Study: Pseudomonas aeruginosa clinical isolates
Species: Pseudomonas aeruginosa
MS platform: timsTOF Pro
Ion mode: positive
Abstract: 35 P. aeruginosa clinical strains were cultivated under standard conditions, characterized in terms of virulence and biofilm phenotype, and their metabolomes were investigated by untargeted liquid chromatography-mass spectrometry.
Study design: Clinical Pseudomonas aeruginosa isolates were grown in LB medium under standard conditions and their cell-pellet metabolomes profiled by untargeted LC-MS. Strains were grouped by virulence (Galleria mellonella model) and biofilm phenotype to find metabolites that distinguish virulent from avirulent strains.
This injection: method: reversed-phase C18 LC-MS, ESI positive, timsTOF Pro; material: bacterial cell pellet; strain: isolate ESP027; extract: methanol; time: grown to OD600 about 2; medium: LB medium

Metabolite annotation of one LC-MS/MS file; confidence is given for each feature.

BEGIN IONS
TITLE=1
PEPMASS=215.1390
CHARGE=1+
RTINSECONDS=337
169.1343 999 C9H17N2O+ loss of CH2O2
86.0960 818 C5H12N+ loss of C5H7NO3
70.0646 350 C4H8N+ loss of C6H11NO3
84.0805 346 C5H10N+ loss of C5H9NO3
141.1025 298 C7H13N2O+ loss of C3H6O2
141.1394 243 C8H17N2+ loss of C2H2O3
129.1028 241 C6H13N2O+ loss of C4H6O2
197.1287 232 C10H17N2O2+ loss of H2O
56.0489 183 C3H6N+ loss of C7H13NO3
74.0597 166 C3H8NO+ loss of C7H11NO2
170.1383 130
58.0648 110 C3H8N+ loss of C7H11NO3
114.0919 105 C6H12NO+ loss of C4H7NO2
69.0694 88 C5H9+ loss of C5H10N2O3
126.1288 73 C8H16N+ loss of C2H3NO3
84.0443 73 C4H6NO+ loss of C6H13NO2
113.0719 67 C5H9N2O+ loss of C5H10O2
90.0547 65 C3H8NO2+ loss of C7H11NO
187.1448 63 C9H19N2O2+ loss of CO
215.1417 56 precursor
99.0911 53 C5H11N2+ loss of C5H8O3
101.0718 47 C4H9N2O+ loss of C6H10O2
142.1227 46 C8H16NO+ loss of C2H3NO2
87.0997 45
197.1666 45
72.0434 43
110.0729 42
112.0774 42
END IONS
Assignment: The ion is C10H19N2O3+.

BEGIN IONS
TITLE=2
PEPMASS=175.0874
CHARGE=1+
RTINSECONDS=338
130.0655 999 C9H8N+ loss of CH3NO
157.0764 891 C10H9N2+ loss of H2O
118.0653 453 C8H8N+ loss of C2H3NO
77.0384 270 C6H5+ loss of C4H6N2O
103.0541 249 C8H7+ loss of C2H4N2O
158.0613 168
105.0448 156 C6H5N2+ loss of C4H6O
131.0692 94
91.0545 87 C7H7+ loss of C3H4N2O
128.0494 80 C9H6N+ loss of CH5NO
140.0492 64 C10H6N+ loss of H2O + NH3
156.0686 64
78.0415 61
102.0471 51
129.0581 51
70.0645 45 C4H8N+ loss of C6H3NO
87.0258 41
END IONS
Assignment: C10H11N2O+; most likely C10H10N2O as [M+H]+. No structure assigned.
Possible structures for C10H10N2O [M+H]+ (probability): 2-amino-1-(1H-indol-3-yl)ethanone, NCC(=O)c1c[nH]c2ccccc12: 18%; none of these: 82%

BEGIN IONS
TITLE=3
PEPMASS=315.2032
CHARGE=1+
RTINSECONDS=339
70.0648 999 C4H8N+
152.0574 438 C7H8N2O2+•
113.0711 320 C5H9N2O+
203.1034 298 C8H15N2O4+ loss of C6H12N2
84.0444 245 C4H6NO+
84.0806 244 C5H10N+
135.0302 207 C5H3N4O+ loss of C9H24O3
86.0965 201 C5H12N+
141.1022 167 C7H13N2O+ loss of C7H14N2O3
72.0804 158 C4H10N+
147.1142 130
129.1036 128
97.0288 110 C5H5O2+
110.0702 100
56.0493 91 C3H6N+
69.0686 89
244.1664 82 C11H22N3O3+ loss of C3H5NO
98.0596 80 C5H8NO+
70.0285 76 C3H4NO+
74.0595 71 C3H8NO+
215.1394 71 C10H19N2O3+ loss of C4H8N2O
68.0489 62 C4H6N+
61.0097 60
157.0618 56 C6H9N2O3+ loss of C8H18N2O
161.0743 53
185.0938 53
153.0600 49
110.0348 46 C4H4N3O+
60.0452 44 C2H6NO+
125.0695 43
130.0853 43
112.0775 41
END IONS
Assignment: C14H27N4O4+; most likely C14H26N4O4 as [M+H]+. No structure assigned.
